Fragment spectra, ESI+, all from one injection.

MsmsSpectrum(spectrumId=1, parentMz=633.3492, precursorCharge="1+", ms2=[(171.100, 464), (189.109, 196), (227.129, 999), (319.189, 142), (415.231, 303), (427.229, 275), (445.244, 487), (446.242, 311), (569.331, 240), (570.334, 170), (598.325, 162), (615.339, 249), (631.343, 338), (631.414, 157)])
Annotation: Level 4: C30H45FN8O6 | [M+H]+. Elutes at 319 s.

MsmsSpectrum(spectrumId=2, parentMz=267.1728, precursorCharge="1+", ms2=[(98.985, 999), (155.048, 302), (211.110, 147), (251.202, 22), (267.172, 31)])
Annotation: Best structure, with high confidence: Tributyl phosphate, CCCCOP(=O)(OCCCC)OCCCC (C12H27O4P, [M+H]+). Likely class: Organic phosphoric acids and derivatives. Elutes at 360 s.
Ranked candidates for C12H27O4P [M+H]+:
  Tributyl phosphate, CCCCOP(=O)(OCCCC)OCCCC (0.92)
  other (0.08)

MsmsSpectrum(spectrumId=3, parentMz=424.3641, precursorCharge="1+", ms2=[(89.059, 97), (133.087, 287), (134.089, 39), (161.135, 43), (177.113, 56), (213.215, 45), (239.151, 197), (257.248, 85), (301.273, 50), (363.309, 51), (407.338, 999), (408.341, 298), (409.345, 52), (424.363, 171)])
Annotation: Composition C22H50NO6+; not identified further. This ion alone may not settle the call. Elutes at 418 s.

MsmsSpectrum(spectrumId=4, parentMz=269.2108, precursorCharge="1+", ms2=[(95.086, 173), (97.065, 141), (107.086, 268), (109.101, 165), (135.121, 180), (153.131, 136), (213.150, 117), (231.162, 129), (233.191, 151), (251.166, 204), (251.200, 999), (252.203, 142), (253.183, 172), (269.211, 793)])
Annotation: Composition C16H29O3+; not identified further. Elutes at 290 s.

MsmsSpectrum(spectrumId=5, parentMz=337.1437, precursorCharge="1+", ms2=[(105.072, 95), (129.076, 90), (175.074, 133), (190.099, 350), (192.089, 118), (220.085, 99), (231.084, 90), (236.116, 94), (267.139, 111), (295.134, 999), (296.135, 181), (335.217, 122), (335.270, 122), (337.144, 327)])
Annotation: Composition C21H21O4+; not identified further. Elutes at 302 s.

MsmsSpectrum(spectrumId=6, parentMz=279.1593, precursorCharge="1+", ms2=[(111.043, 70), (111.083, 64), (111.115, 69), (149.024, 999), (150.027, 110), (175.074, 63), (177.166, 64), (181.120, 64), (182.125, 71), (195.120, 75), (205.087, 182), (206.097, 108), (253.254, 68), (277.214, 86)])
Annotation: Likely formula C16H22O4 ([M+H]+, ion C16H23O4+). Elutes at 445 s.
Ranked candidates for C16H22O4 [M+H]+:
  Dibutyl phthalate, CCCCOC(=O)c1ccccc1C(=O)OCCCC (0.24)
  Octyl hydrogen phthalate, CCCCCCCCOC(=O)c1ccccc1C(=O)O (0.03)
  other (0.73)

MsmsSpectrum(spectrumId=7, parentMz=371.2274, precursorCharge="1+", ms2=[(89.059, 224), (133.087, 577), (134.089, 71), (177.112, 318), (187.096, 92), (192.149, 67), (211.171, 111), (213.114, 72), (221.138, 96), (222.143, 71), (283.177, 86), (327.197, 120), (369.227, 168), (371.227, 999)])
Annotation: Composition C16H35O9+; not identified further. Elutes at 168 s.

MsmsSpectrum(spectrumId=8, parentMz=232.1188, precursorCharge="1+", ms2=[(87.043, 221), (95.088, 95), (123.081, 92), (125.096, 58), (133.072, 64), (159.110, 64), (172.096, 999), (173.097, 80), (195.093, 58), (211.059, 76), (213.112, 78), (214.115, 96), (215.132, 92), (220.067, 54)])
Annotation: Composition C10H18NO5+; not identified further. Elutes at 170 s.

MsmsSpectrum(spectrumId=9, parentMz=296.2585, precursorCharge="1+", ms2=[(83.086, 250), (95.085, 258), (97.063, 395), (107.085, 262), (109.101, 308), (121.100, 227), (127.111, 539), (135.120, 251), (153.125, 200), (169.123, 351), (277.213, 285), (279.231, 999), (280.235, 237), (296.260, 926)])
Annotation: Composition C18H34NO2+; not identified further. Elutes at 365 s.
Ranked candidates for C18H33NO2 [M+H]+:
  18-aminooctadeca-9,12-dienoic acid, NCCCCCC=CCC=CCCCCCCCC(=O)O (0.09)
  other (0.91)

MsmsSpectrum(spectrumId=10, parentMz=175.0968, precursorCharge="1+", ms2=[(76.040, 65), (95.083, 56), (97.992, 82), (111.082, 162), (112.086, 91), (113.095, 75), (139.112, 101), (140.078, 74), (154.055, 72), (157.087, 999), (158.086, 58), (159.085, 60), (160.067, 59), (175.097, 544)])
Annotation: Likely formula C8H14O4 ([M+H]+, ion C8H15O4+). Elutes at 178 s.

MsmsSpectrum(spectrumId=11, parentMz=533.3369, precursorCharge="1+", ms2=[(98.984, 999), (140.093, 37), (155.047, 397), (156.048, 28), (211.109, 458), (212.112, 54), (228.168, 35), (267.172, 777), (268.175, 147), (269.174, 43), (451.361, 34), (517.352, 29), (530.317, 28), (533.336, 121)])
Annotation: Composition C24H55O8P2+; not identified further. Likely class: Organic phosphoric acids and derivatives. Elutes at 365 s.

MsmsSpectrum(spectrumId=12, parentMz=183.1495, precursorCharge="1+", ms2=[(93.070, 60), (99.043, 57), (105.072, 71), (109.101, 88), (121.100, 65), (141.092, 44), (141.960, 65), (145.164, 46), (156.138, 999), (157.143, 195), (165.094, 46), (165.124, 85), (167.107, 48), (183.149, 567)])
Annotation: Likely formula C10H18N2O ([M+H]+, ion C10H19N2O+). Elutes at 236 s.

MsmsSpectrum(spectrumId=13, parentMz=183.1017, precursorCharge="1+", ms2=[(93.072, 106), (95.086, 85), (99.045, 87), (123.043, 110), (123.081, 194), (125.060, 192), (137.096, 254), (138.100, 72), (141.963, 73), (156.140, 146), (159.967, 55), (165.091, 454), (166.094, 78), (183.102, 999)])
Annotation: Composition C10H15O3+; not identified further. Elutes at 144 s.

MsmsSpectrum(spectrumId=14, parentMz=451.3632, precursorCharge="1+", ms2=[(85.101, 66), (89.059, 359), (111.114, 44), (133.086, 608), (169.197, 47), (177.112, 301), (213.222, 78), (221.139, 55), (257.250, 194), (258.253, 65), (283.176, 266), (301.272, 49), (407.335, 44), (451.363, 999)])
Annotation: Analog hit: Laureth-5 | CCCCCCCCCCCCOCCOCCOCCOCCOCCO | [M+H]+ | delta +44.0262 | +C2H4O. That gives C24H50O7 ([M+H]+). The scaffold is a hypothesis. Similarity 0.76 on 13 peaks. Elutes at 415 s.

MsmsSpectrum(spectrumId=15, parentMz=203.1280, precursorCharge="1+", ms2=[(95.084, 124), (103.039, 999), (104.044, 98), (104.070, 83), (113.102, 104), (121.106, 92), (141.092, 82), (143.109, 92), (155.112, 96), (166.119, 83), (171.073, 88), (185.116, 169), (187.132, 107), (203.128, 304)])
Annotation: Composition C10H19O4+; not identified further. Elutes at 194 s.

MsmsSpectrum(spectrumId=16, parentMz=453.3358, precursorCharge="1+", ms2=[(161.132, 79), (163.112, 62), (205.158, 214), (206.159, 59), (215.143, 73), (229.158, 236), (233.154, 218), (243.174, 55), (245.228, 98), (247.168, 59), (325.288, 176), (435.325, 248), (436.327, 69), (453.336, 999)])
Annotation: Composition C30H45O3+; not identified further. Elutes at 442 s.

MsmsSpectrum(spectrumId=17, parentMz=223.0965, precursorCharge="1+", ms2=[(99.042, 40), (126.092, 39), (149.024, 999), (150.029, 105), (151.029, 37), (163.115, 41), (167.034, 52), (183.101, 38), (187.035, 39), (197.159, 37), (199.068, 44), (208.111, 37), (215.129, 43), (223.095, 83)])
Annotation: Likely formula C12H14O4 ([M+H]+, ion C12H15O4+). Elutes at 269 s.
Ranked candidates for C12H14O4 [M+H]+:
  Diethyl phthalate, CCOC(=O)c1ccccc1C(=O)OCC (0.32)
  Monobutyl phthalate, CCCCOC(=O)c1ccccc1C(=O)O (0.04)
  other (0.64)

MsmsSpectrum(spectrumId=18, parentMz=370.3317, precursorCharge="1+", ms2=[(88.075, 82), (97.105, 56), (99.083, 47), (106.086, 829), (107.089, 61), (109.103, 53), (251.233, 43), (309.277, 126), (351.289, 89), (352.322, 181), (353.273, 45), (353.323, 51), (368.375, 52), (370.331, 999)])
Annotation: Composition C22H44NO3+; not identified further. Elutes at 428 s.

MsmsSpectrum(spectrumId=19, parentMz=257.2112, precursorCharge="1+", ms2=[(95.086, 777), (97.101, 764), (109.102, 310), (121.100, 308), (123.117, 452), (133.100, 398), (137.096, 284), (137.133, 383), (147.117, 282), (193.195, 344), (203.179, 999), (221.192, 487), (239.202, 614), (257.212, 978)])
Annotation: Composition C15H29O3+; not identified further. Elutes at 355 s.

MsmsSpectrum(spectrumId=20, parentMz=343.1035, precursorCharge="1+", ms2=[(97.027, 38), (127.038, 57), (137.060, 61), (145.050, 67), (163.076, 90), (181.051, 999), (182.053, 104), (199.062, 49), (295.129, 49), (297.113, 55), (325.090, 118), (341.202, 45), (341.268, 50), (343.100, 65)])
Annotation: Composition C15H19O9+; not identified further. Elutes at 194 s.

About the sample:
Listed for the study as a whole: Homo sapiens, environmental samples
Acquired on: maXis
Study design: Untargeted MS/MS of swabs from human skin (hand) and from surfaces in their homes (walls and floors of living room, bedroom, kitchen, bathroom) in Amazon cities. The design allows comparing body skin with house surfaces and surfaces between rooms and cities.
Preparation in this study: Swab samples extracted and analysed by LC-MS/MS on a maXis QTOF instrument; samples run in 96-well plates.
Sample metadata: material: house floor surface
Project: Amazon skin and environmental samples
MassIVE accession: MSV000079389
